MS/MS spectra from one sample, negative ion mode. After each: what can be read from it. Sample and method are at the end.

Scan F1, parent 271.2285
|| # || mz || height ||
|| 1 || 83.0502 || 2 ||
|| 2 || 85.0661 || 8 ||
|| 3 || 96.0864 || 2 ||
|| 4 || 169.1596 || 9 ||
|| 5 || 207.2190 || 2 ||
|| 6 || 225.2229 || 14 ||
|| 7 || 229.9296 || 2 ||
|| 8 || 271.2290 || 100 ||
Composition C16H31O3-; not identified further. Class: Fatty Acyls. (p = 1.00). Retention 13.7 min. Collision energy 40.

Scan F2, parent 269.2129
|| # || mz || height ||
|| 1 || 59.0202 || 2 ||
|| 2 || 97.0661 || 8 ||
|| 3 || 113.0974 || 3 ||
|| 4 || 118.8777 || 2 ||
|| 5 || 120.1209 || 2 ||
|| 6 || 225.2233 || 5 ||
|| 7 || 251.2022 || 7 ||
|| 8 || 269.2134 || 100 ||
Composition C16H29O3-; not identified further. Class: Fatty Acyls. (p = 1.00). Retention 13.5 min. Collision energy 40.

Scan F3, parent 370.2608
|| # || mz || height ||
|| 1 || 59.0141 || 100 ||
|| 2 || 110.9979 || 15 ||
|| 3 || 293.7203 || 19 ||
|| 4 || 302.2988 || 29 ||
Composition C20H36NO5-; not identified further. (p = 0.91). Retention 12.8 min. Collision energy 40.

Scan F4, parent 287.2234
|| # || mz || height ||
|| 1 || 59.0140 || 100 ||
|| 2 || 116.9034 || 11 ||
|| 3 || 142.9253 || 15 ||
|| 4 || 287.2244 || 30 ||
Composition C16H31O4-; not identified further. (p = 0.90). Retention 13.7 min. Collision energy 40.

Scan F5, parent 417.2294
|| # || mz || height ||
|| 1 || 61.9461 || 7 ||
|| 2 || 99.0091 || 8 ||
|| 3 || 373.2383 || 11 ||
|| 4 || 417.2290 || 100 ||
Composition C24H33O6-; not identified further. (p = 0.91). Retention 12.7 min. Collision energy 40.

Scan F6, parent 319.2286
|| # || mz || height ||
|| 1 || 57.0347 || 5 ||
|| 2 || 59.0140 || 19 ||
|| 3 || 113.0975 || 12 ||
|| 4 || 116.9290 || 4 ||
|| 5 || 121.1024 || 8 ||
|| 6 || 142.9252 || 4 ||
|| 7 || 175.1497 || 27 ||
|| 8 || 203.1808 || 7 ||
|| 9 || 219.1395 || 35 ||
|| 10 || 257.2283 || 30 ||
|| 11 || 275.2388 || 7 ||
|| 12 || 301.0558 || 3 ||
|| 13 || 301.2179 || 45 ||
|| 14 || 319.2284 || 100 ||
Composition C20H31O3-; not identified further. Class: Fatty Acyls. (p = 1.00). Retention 13.4 min. Collision energy 40.

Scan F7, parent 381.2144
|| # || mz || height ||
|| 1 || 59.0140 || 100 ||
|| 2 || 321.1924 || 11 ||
Precursor ion composition C17H33O9-; no structure assigned. Retention 12.6 min. Collision energy 40.

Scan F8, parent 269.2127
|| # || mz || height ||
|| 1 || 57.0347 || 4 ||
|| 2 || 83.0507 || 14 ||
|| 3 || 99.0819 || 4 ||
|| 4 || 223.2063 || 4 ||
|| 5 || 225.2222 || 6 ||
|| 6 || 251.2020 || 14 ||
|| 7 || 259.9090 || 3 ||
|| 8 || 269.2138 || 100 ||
Composition C16H29O3-; not identified further. Class: Fatty Acyls. (p = 1.00). Retention 13.7 min. Collision energy 40.

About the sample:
Source: Mus musculus
Instrument: Thermo Q Exactive HF hybrid Orbitrap
Preparation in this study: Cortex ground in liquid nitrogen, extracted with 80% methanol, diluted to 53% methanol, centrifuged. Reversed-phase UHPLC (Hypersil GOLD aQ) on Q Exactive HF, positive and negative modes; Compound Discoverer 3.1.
Genotype: wild type
Material: anterior cingulate cortex
Strain: C57 (wild-type control for Shank3b)
Sample: sample source: Anterior Cingulate Cortex; treatment: WT
Title: Metabolic analysis of Anterior Cingulate Cortex in two Autism Spectrum Disorder mouse models
